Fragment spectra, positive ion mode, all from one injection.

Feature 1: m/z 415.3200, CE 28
high (> 25 %)	273.2206 [C19H29O+] 255.2101 [C19H27+] 415.3200 [C27H43O3+ (precursor)] 271.2050 [C19H27O+] 69.0701 [C5H9+] 253.1944 [C19H25+]
mid (5–25 %)	274.2239 256.2135 397.3094 [C27H41O2+ (H2O lost)] 283.2412 [C21H31+] 161.1322 [C12H17+] 147.1165 [C11H15+] 115.0753 [C6H11O2+] 121.1011 [C9H13+]
Annotation: Ion formula C27H43O3+; adduct and structure open.

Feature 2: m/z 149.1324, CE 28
high (> 25 %)	149.1322 [C11H17+ (precursor)] 107.0856 [C8H11+ (C3H6 lost)] 93.0700 [C7H9+ (C4H8 lost)] 81.0701 [C6H9+ (C5H8 lost)]
mid (5–25 %)	121.1009 [C9H13+ (C2H4 lost)]
Annotation: Ion formula C11H17+; adduct and structure open.
Ranked candidates for C11H18O [M+H-H2O]+: 2-(4-methylcyclohex-3-en-1-yl)but-3-en-2-ol, C=CC(C)(O)C1CC=C(C)CC1 0.12; Nopol, CC1(C)C2CC=C(CCO)C1C2 0.12; 2,5,5-trimethyl-6-methylidenebicyclo[2.2.1]heptan-2-ol, C=C1C2CC(CC2(C)O)C1(C)C 0.12; something else 0.64

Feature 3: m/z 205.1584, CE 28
high (> 25 %)	205.1582 [C14H21O+ (precursor)] 187.1477 [C14H19+ (H2O lost)] 95.0856 [C7H11+] 109.1011 [C8H13+ (C6H8O lost)] 161.1322 [C12H17+ (C2H4O lost)] 145.1009 [C11H13+ (C3H8O lost)] 149.1321 [C11H17+ (C3H4O lost)] 147.1165 [C11H15+ (C3H6O lost)] 81.0701 [C6H9+] 135.1167 [C10H15+ (C4H6O lost)]
mid (5–25 %)	131.0851 [C10H11+ (C4H10O lost)] 123.1167 [C9H15+ (C5H6O lost)] 121.1009 [C9H13+ (C5H8O lost)] 107.0855 [C8H11+ (C6H10O lost)]
Annotation: Ion formula C14H21O+; adduct and structure open.

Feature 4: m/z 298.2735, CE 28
high (> 25 %)	298.2736 [C18H36NO2+ (precursor)] 71.0858 [C5H11+] 97.1012 [C7H13+] 141.1270 [C9H17O+] 81.0701 [C6H9+] 83.0857 [C6H11+] 69.0702 [C5H9+] 95.0856 [C7H11+] 57.0702 [C4H9+] 109.1011 [C8H13+] 123.1167 [C9H15+] 263.2365 [C18H31O+ (H2O + NH3 lost)] 245.2256 [C18H29+ (2 H2O + NH3 lost)] 111.1168 [C8H15+]
Annotation: Ion formula C18H36NO2+; adduct and structure open.

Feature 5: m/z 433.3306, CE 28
high (> 25 %)	271.2049 [C19H27O+] 273.2206 [C19H29O+] 255.2101 [C19H27+] 433.3303 [C27H45O4+ (precursor)] 253.1944 415.3203 [C27H43O3+ (H2O lost)]
mid (5–25 %)	289.2153 [C19H29O2+] 274.2239 272.2084 256.2136 161.1322 [C12H17+] 69.0702 [C5H9+] 125.0959 [C8H13O+] 416.3240
Annotation: Ion formula C27H45O4+; adduct and structure open.

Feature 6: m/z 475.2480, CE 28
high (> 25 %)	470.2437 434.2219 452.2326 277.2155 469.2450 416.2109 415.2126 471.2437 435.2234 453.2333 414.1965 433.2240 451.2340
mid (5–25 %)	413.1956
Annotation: Unassigned.

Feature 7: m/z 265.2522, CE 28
high (> 25 %)	265.2519 [C18H33O+ (precursor)] 69.0702 [C5H9+] 247.2415 [C18H31+ (H2O lost)] 95.0856 [C7H11+] 83.0857 [C6H11+] 81.0701 [C6H9+] 97.1012 [C7H13+] 109.1012 [C8H13+] 121.1011 [C9H13+]
mid (5–25 %)	135.1165 [C10H15+] 149.1322 [C11H17+] 67.0546 [C5H7+] 107.0856 [C8H11+] 111.1168 [C8H15+]
Annotation: Ion formula C18H33O+; adduct and structure open.

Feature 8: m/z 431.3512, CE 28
high (> 25 %)	151.0751 [C9H11O2+] 191.1062 [C12H15O2+]
mid (5–25 %)	205.1217 [C13H17O2+] 177.0905 [C11H13O2+] 431.3547 [C28H47O3+ (precursor)] 152.0784 273.2206 [C19H29O+] 255.2104 [C19H27+]
Annotation: Ion formula probably C28H47O3+. Likely class: Prenol lipids.

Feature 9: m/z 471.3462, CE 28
high (> 25 %)	471.3457 [C30H47O4+ (precursor)] 187.1477 [C14H19+] 201.1633 [C15H21+] 407.3296 [C29H43O+ (CH2O2 + H2O lost)] 453.3351 [C30H45O3+ (H2O lost)] 135.1164 [C10H15+] 147.1164 [C11H15+] 119.0853 [C9H11+] 249.1475 [C15H21O3+]
Annotation: Ion formula C30H47O4+; adduct and structure open.

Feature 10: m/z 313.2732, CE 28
high (> 25 %)	299.2574 [C18H35O3+ (CH2 lost)] 81.0701 [C6H9+] 83.0857 [C6H11+] 71.0858 [C5H11+] 95.0856 [C7H11+] 97.1011 [C7H13+] 109.1010 [C8H13+] 69.0702 [C5H9+] 57.0703 [C4H9+] 263.2366 [C18H31O+ (CH6O2 lost)] 281.2467 [C18H33O2+ (CH4O lost)] 245.2264 [C18H29+ (CH8O3 lost)] 111.1169 [C8H15+] 141.1272 [C9H17O+]
Annotation: Ion formula C19H37O3+; adduct and structure open.

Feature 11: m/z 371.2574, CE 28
high (> 25 %)	371.2567 [C24H35O3+ (precursor)]
mid (5–25 %)	81.0701 [C6H9+]
low (≤ 5 %)	235.1683 [C15H23O2+] 107.0491 [C7H7O+] 289.2162 [C19H29O2+ (C5H6O lost)] 95.0856 [C7H11+]
Annotation: Ion formula C24H35O3+; adduct and structure open.

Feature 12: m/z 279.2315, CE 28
high (> 25 %)	279.2312 [C18H31O2+ (precursor)] 95.0856 [C7H11+] 81.0701 [C6H9+] 109.1012 [C8H13+] 67.0546 [C5H7+] 69.0702 [C5H9+] 261.2206 [C18H29O+ (H2O lost)]
mid (5–25 %)	153.1272 [C10H17O+] 135.1166 [C10H15+] 123.1167 [C9H15+] 93.0699 [C7H9+] 107.0855 [C8H11+] 83.0857 [C6H11+] 121.1012 [C9H13+]
Annotation: Ion formula C18H31O2+; adduct and structure open.

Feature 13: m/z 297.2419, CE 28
high (> 25 %)	71.0858 [C5H11+] 141.1271 [C9H17O+] 81.0701 [C6H9+] 279.2311 [C18H31O2+ (H2O lost)] 57.0703 [C4H9+] 97.1012 [C7H13+] 69.0702 [C5H9+] 83.0857 [C6H11+] 95.0856 [C7H11+] 123.1167 [C9H15+] 109.1012 [C8H13+] 67.0545 [C5H7+] 183.1375 [C11H19O2+] 245.2258
Annotation: Ion formula C18H33O3+; adduct and structure open.

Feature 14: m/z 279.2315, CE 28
high (> 25 %)	95.0856 [C7H11+] 81.0700 [C6H9+] 279.2304 [C18H31O2+ (precursor)] 67.0546 [C5H7+] 109.1012 [C8H13+] 123.1167 [C9H15+] 121.1011 [C9H13+] 149.0230 135.1167 [C10H15+] 261.2205 [C18H29O+ (H2O lost)] 69.0702 [C5H9+]
Annotation: Ion formula C18H31O2+; adduct and structure open. May be an in-source fragment. May be an in-source fragment of scan 13.

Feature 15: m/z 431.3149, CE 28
high (> 25 %)	271.2049 [C19H27O+] 431.3143 [C27H43O4+ (precursor)] 413.3039 [C27H41O3+ (H2O lost)]
mid (5–25 %)	253.1943 [C19H25+] 272.2083 161.1321 [C12H17+] 113.0596 [C6H9O2+] 414.3076 355.2620 [C24H35O2+ (C3H8O2 lost)] 85.0650 [C5H9O+]
low (≤ 5 %)	254.1975 201.1633 95.0855 159.1166
Annotation: Ion formula C27H43O4+; adduct and structure open. Likely class: Steroids and steroid derivatives.

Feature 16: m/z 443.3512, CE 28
high (> 25 %)	165.0907 [C10H13O2+] 443.3502 [C29H47O3+ (precursor)]
mid (5–25 %)	426.3474 81.0700 [C6H9+] 95.0856 [C7H11+] 425.3396 109.1012 [C8H13+]
Annotation: Ion formula C29H47O3+; adduct and structure open. Likely class: Prenol lipids.

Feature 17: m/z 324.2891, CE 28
high (> 25 %)	62.0604 [C2H8NO+] 324.2891 [C20H38NO2+ (precursor)]
mid (5–25 %)	95.0856 [C7H11+] 81.0700 [C6H9+] 67.0546 [C5H7+] 247.1319 109.1014 [C8H13+]
low (≤ 5 %)	69.0702 [C5H9+] 306.2778
Annotation: [M+H]+ of NAE 18:2, C20H37NO2.

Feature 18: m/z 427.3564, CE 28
high (> 25 %)	165.0907 [C10H13O2+] 151.0751 [C9H11O2+] 427.3564 [C29H47O2+ (precursor)]
mid (5–25 %)	191.1061 [C12H15O2+] 205.1218 [C13H17O2+] 409.3454 [C29H45O+ (H2O lost)] 177.1635 [C13H21+] 95.0856 [C7H11+] 109.1012 [C8H13+] 81.0699 [C6H9+] 166.0942 135.1165 [C10H15+] 189.1634 [C14H21+] 121.1011 [C9H13+]
Annotation: Ion formula probably C29H47O2+.

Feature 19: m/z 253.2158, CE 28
high (> 25 %)	225.2207 [C15H29O+ (CO lost)] 95.0857 [C7H11+]
mid (5–25 %)	71.0494 [C4H7O+] 69.0702 [C5H9+] 109.1010 [C8H13+] 81.0700 [C6H9+] 226.2243 83.0857 [C6H11+] 57.0703 [C4H9+]
Annotation: Ion formula C16H29O2+; adduct and structure open.

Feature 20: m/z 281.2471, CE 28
high (> 25 %)	71.0858 [C5H11+] 83.0857 [C6H11+] 69.0702 [C5H9+] 99.0805 [C6H11O+] 97.1012 [C7H13+] 95.0856 [C7H11+] 81.0701 [C6H9+] 109.1012 [C8H13+] 67.0546 [C5H7+] 111.1168 [C8H15+]
mid (5–25 %)	123.1167 [C9H15+] 57.0703 [C4H9+] 149.1322 [C11H17+] 121.1011 [C9H13+]
Annotation: Ion formula C18H33O2+; adduct and structure open. Likely class: Fatty Acyls.

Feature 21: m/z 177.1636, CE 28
high (> 25 %)	177.1634 [C13H21+ (precursor)] 161.1323 [C12H17+ (CH4 lost)] 121.1012 [C9H13+ (C4H8 lost)] 95.0856 [C7H11+ (C6H10 lost)]
mid (5–25 %)	107.0855 [C8H11+ (C5H10 lost)] 81.0701 [C6H9+ (C7H12 lost)] 135.1167 [C10H15+ (C3H6 lost)] 152.9383
Annotation: Ion formula C13H21+; adduct and structure open. Possibly an in-source product of scan 18.

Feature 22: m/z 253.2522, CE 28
high (> 25 %)	95.0856 [C7H11+] 81.0702 [C6H9+] 71.0859 [C5H11+] 83.0858 [C6H11+] 109.1012 [C8H13+] 71.0495 [C4H7O+] 99.0806 [C6H11O+] 69.0702 [C5H9+] 253.2520 [C17H33O+ (precursor)] 57.0703 [C4H9+] 123.1164 [C9H15+]
Annotation: Ion formula C17H33O+; adduct and structure open.

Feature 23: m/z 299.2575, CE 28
high (> 25 %)	299.2573 [C18H35O3+ (precursor)] 95.0856 [C7H11+] 83.0857 [C6H11+] 71.0494 [C4H7O+] 69.0702 [C5H9+] 97.1012 [C7H13+] 81.0701 [C6H9+] 99.0805 [C6H11O+] 71.0858 [C5H11+] 57.0703 [C4H9+] 109.1012 [C8H13+] 280.2346 67.0545 [C5H7+] 111.1168 [C8H15+]
Annotation: Ion formula C18H35O3+; adduct and structure open.

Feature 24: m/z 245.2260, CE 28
high (> 25 %)	245.2258 [C18H29+ (precursor)]
mid (5–25 %)	175.1479 [C13H19+ (C5H10 lost)] 161.1323 [C12H17+ (C6H12 lost)] 133.1009 [C10H13+] 147.1166 [C11H15+ (C7H14 lost)] 121.1011 [C9H13+] 95.0855 [C7H11+] 81.0701 [C6H9+] 149.1324 [C11H17+ (C7H12 lost)] 119.0855 [C9H11+]
Annotation: Ion formula C18H29+; adduct and structure open.

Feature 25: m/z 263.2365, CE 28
high (> 25 %)	263.2365 [C18H31O+ (precursor)] 95.0856 [C7H11+] 81.0701 [C6H9+] 109.1011 [C8H13+] 245.2263 [C18H29+ (H2O lost)]
mid (5–25 %)	67.0546 [C5H7+]
Annotation: Ion formula C18H31O+; adduct and structure open.

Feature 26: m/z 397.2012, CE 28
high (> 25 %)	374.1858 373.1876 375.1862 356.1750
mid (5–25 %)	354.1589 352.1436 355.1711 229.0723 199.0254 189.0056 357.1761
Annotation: No annotation.

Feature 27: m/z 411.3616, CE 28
high (> 25 %)	411.3612 [C29H47O+ (precursor)] 109.1011 [C8H13+] 95.0857 [C7H11+] 203.1790 [C15H23+] 149.1323 [C11H17+]
mid (5–25 %)	175.1478 [C13H19+] 121.1010 [C9H13+] 193.1581 [C13H21O+] 107.0855 [C8H11+] 147.1167 [C11H15+] 123.1166 [C9H15+] 133.1009 [C10H13+] 135.1167 [C10H15+] 189.1634 [C14H21+]
Annotation: Ion formula C29H47O+; adduct and structure open.

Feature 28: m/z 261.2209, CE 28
high (> 25 %)	261.2206 [C18H29O+ (precursor)] 243.2101 [C18H27+ (H2O lost)]
mid (5–25 %)	215.1787 [C16H23+ (C2H6O lost)] 121.1010 [C9H13+] 135.1163 [C10H15+] 81.0700 [C6H9+]
Annotation: Ion formula C18H29O+; adduct and structure open.

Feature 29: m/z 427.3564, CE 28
high (> 25 %)	427.3564 [C29H47O2+ (precursor)] 179.1427 [C12H19O+]
mid (5–25 %)	409.3466 [C29H45O+ (H2O lost)] 229.1942 [C17H25+] 201.1634 [C15H21+] 95.0855 [C7H11+] 121.1011 [C9H13+] 109.1011 [C8H13+] 81.0701 [C6H9+]
Annotation: Ion formula C29H47O2+; adduct and structure open.
Ranked candidates for C29H46O2 [M+H]+: CC1CCC2(C)C(=O)C=C3C(CCC4C3(C)CCC3C(C)(C)C(O)CCC43C)C2C1C 0.16; CC1C(=O)CCC2(C)C1CCC1(C)C2CCC2C3C4OCC3(CCC4(C)C)CCC21C 0.07; CC(=O)C=CCC1(C)CCC2(C)C3CCC4(C)C(C)C(=O)CCC4C3(C)CCC2(C)C1 0.06; CC1(C)CCC2=C(C1)C1=CCC3C4(C)CCC(O)C(C)(CO)C4CCC3(C)C1(C)CC2 0.06; CC1(CO)CCC2(C)CCC3(C)C4=CCC5C(C)(CCC(O)C5(C)C)C4=CCC3C2C1 0.03; something else 0.62

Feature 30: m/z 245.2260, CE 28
high (> 25 %)	245.2258 [C18H29+ (precursor)] 133.1010 [C10H13+] 119.0854 [C9H11+]
mid (5–25 %)	147.1166 [C11H15+ (C7H14 lost)] 161.1323 [C12H17+ (C6H12 lost)] 91.0543 [C7H7+] 95.0857 [C7H11+] 175.1479 [C13H19+ (C5H10 lost)] 105.0699 [C8H9+] 121.1011 [C9H13+] 81.0701 [C6H9+] 163.1479 [C12H19+ (C6H10 lost)] 67.0546 [C5H7+] 107.0855 [C8H11+]
Annotation: Ion formula C18H29+; adduct and structure open.
